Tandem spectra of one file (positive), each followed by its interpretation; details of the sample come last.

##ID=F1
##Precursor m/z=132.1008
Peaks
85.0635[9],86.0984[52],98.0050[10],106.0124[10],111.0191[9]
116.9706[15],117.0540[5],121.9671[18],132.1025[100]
Not annotated. RT 689 s.

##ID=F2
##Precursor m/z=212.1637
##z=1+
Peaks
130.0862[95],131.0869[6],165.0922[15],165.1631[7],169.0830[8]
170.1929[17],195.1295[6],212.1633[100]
Likely formula C12H21NO2 ([M+H]+, ion C12H22NO2+). Estimated probability 0.90. RT 766 s.
Assigned peaks: 212.1633: C12H22NO2+ precursor; 130.0862: C6H12NO2+ loss of C6H10

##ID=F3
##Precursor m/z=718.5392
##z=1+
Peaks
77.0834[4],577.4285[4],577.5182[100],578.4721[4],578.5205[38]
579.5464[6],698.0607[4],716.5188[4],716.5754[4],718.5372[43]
[M+H]+ of PE 34:1, C39H76NO8P (rule-based lipid annotation). RT 876 s.
Assigned peaks: 718.5372: C39H77NO8P+ precursor; 577.5182: C37H69O4+

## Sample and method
Species: Mus musculus
Mass spectrometer: Bruker impact HD (Q-TOF)
Study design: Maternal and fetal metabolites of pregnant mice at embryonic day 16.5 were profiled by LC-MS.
Time: embryonic day 16.5
Study: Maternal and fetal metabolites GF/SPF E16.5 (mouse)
Tags: Fetomaternal, Germ-Free, Pregnancy, Microbiome
MassIVE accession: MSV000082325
